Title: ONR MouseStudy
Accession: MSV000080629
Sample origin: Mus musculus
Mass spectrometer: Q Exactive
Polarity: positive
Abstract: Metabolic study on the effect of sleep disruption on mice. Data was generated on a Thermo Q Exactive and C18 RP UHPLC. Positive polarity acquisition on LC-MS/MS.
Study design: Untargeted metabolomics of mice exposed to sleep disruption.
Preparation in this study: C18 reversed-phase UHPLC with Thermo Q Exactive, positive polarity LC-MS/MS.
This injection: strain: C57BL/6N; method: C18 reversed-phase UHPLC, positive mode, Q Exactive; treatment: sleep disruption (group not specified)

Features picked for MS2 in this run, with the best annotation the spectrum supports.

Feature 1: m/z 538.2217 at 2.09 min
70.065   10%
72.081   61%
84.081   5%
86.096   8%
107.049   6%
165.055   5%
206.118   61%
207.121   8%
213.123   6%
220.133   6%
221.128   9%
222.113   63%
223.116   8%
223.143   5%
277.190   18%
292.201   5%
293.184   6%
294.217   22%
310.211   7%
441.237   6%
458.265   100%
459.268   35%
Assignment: Ion C25H36N3O8S+, likely [M+H]+ of C25H35N3O8S; structure open. Estimated probability 0.93.
Fragment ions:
  70.065 C4H8N+
  72.081 C4H10N+
  84.081 C5H10N+
  86.096 C5H12N+
  107.049 C7H7O+
  165.055 C9H9O3+
  206.118 C12H16NO2+
  213.123 C10H17N2O3+
  220.133 C13H18NO2+
  221.128 C12H17N2O2+
  222.113 C12H16NO3+
  223.143 C12H19N2O2+
  277.190 C16H25N2O2+
  292.201 C16H26N3O2+
  294.217 C16H28N3O2+
  310.211 C16H28N3O3+
  441.237 C25H33N2O5+
  458.265 C25H36N3O5+

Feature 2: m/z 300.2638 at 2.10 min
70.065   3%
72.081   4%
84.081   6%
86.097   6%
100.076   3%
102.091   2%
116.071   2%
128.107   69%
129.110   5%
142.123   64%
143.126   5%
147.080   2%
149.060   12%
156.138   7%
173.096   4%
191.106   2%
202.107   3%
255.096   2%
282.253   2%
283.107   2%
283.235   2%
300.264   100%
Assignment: Best formula C16H33N3O2 as [M+H]+; not identified further.
Fragment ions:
  70.065 C4H8N+
  72.081 C4H10N+
  84.081 C5H10N+
  86.097 C5H12N+
  100.076 C5H10NO+
  128.107 C7H14NO+
  142.123 C8H16NO+
  149.060 C9H9O2+
  156.138 C9H18NO+
  300.264 C16H34N3O2+ (precursor)

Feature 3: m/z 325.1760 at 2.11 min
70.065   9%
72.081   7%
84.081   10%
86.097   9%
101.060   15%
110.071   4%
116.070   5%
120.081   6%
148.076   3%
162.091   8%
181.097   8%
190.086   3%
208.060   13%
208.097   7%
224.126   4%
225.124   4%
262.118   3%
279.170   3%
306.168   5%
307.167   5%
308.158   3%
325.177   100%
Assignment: Ion formula probably C16H25N2O5+. Another ion of the same compound would help confirm this. Estimated probability 0.54.
Fragment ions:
  70.065 C4H8N+
  72.081 C4H10N+
  84.081 C5H10N+
  86.097 C5H12N+
  101.060 C5H9O2+
  116.070 C5H10NO2+
  120.081 C8H10N+
  148.076 C9H10NO+
  162.091 C10H12NO+
  181.097 C9H13N2O2+
  190.086 C11H12NO2+
  208.060 C10H10NO4+
  208.097 C11H14NO3+
  225.124 C11H17N2O3+
  262.118 C15H18O4+•
  279.170 C15H23N2O3+
  307.167 C16H23N2O4+
  325.177 C16H25N2O5+ (precursor)

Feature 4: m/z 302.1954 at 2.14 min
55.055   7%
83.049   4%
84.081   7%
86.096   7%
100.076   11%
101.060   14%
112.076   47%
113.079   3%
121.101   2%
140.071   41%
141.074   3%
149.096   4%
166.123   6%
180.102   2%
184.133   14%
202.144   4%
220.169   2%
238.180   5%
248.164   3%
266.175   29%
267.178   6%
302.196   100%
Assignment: Ion C15H28NO5+, likely [M+H]+ of C15H27NO5; structure open. Estimated probability 0.91.
Fragment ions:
  55.055 C4H7+
  83.049 C5H7O+
  84.081 C5H10N+
  86.096 C5H12N+
  100.076 C5H10NO+
  101.060 C5H9O2+
  112.076 C6H10NO+
  140.071 C7H10NO2+
  149.096 C10H13O+
  166.123 C10H16NO+
  184.133 C10H18NO2+
  202.144 C10H20NO3+
  220.169 C14H22NO+
  238.180 C14H24NO2+
  248.164 C15H22NO2+
  266.175 C15H24NO3+
  302.196 C15H28NO5+ (precursor)

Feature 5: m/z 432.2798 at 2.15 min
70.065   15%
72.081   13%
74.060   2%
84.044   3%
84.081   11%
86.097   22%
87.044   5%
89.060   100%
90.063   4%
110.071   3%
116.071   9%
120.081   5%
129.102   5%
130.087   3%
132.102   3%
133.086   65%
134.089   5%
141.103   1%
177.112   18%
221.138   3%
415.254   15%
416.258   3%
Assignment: Ion formula C18H42NO10+; adduct and structure open. Estimated probability 1.00.
Fragment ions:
  87.044 C4H7O2+
  89.060 C4H9O2+
  133.086 C6H13O3+
  177.112 C8H17O4+
  415.254 C18H39O10+

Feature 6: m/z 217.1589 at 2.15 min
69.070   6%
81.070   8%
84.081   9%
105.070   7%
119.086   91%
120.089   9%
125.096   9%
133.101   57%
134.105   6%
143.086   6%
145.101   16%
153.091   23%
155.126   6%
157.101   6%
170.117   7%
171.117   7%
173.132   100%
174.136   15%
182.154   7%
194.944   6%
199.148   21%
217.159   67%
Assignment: Ion formula C15H21O+; adduct and structure open. Estimated probability 1.00.
Fragment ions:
  69.070 C5H9+
  81.070 C6H9+
  105.070 C8H9+
  119.086 C9H11+
  125.096 C8H13O+
  133.101 C10H13+
  143.086 C11H11+
  145.101 C11H13+
  157.101 C12H13+
  171.117 C13H15+
  173.132 C13H17+
  199.148 C15H19+
  217.159 C15H21O+ (precursor)

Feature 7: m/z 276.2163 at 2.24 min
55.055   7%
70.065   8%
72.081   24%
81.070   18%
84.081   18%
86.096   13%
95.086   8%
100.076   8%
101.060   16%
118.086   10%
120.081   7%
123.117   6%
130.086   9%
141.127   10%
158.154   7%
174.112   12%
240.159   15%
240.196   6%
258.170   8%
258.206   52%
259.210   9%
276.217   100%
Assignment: Ion C14H30NO4+, likely [M+H]+ of C14H29NO4; structure open. Estimated probability 0.77.
Fragment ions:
  55.055 C4H7+
  70.065 C4H8N+
  72.081 C4H10N+
  81.070 C6H9+
  84.081 C5H10N+
  86.096 C5H12N+
  95.086 C7H11+
  100.076 C5H10NO+
  101.060 C5H9O2+
  118.086 C5H12NO2+
  120.081 C8H10N+
  123.117 C9H15+
  130.086 C6H12NO2+
  141.127 C9H17O+
  158.154 C9H20NO+
  174.112 C8H16NO3+
  240.196 C14H26NO2+
  258.206 C14H28NO3+
  276.217 C14H30NO4+ (precursor)

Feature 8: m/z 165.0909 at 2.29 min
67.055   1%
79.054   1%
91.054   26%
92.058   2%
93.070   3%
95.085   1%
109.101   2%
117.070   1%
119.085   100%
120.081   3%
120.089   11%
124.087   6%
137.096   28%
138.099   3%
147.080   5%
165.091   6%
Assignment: Ion formula C10H13O2+; adduct and structure open. Estimated probability 1.00.
Fragment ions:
  91.054 C7H7+
  119.085 C9H11+
  137.096 C9H13O+
  147.080 C10H11O+
  165.091 C10H13O2+ (precursor)

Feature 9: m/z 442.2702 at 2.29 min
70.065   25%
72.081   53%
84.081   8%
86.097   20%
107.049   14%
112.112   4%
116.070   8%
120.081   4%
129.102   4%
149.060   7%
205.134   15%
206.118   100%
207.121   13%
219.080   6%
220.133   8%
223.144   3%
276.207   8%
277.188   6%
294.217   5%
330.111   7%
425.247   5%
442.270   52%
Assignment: Ion C25H36N3O4+, likely [M+H]+ of C25H35N3O4; structure open. Likely class: Phenols. Estimated probability 0.94.
Fragment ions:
  70.065 C4H8N+
  72.081 C4H10N+
  84.081 C5H10N+
  86.097 C5H12N+
  107.049 C7H7O+
  112.112 C7H14N+
  116.070 C5H10NO2+
  149.060 C9H9O2+
  205.134 C12H17N2O+
  206.118 C12H16NO2+
  219.080 C16H11O+
  220.133 C13H18NO2+
  276.207 C16H26N3O+
  294.217 C16H28N3O2+
  442.270 C25H36N3O4+ (precursor)
Candidates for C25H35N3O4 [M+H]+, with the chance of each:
  NCCCCN(CCCNC(=O)CCc1ccc(O)cc1)C(=O)CCc1ccc(O)cc1 (in silico) (0.17)
  O=C(CCc1ccc(O)cc1)NCCCCNCCCNC(=O)CCc1ccc(O)cc1 (in silico) (0.03)
  something else (0.80)

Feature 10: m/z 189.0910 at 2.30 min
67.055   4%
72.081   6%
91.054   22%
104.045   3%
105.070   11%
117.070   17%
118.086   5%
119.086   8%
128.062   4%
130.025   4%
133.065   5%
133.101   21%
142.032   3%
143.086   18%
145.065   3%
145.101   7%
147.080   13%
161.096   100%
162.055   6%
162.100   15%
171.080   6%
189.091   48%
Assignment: Ion formula C12H13O2+; adduct and structure open. Estimated probability 1.00.
Fragment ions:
  91.054 C7H7+
  105.070 C8H9+
  117.070 C9H9+
  119.086 C9H11+
  133.065 C9H9O+
  133.101 C10H13+
  143.086 C11H11+
  145.101 C11H13+
  147.080 C10H11O+
  161.096 C11H13O+
  171.080 C12H11O+
  189.091 C12H13O2+ (precursor)

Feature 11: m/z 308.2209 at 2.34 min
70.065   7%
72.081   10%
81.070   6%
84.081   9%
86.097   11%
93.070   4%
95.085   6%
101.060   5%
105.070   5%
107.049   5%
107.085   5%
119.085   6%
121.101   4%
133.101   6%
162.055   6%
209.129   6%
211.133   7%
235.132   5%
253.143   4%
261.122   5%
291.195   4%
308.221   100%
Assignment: Ion formula C18H30NO3+; adduct and structure open. Estimated probability 0.94.
Fragment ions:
  70.065 C4H8N+
  72.081 C4H10N+
  81.070 C6H9+
  84.081 C5H10N+
  86.097 C5H12N+
  93.070 C7H9+
  95.085 C7H11+
  101.060 C5H9O2+
  105.070 C8H9+
  107.049 C7H7O+
  107.085 C8H11+
  119.085 C9H11+
  133.101 C10H13+
  162.055 C9H8NO2+
  211.133 C12H19O3+
  235.132 C14H19O3+
  291.195 C18H27O3+
  308.221 C18H30NO3+ (precursor)

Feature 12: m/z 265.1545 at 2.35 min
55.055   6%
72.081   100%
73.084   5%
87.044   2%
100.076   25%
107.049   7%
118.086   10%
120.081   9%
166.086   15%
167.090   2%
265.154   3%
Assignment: Ion C14H21N2O3+, likely [M+H]+ of C14H20N2O3; structure open. Likely class: Carboxylic acids and derivatives. Estimated probability 0.99.
Fragment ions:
  55.055 C4H7+
  72.081 C4H10N+
  100.076 C5H10NO+
  107.049 C7H7O+
  118.086 C5H12NO2+
  120.081 C8H10N+
  166.086 C9H12NO2+
  265.154 C14H21N2O3+ (precursor)
Candidates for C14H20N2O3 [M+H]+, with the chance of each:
  Valylphenylalanine, CC(C)C(N)C(=O)NC(Cc1ccccc1)C(=O)O (0.39)
  something else (0.61)
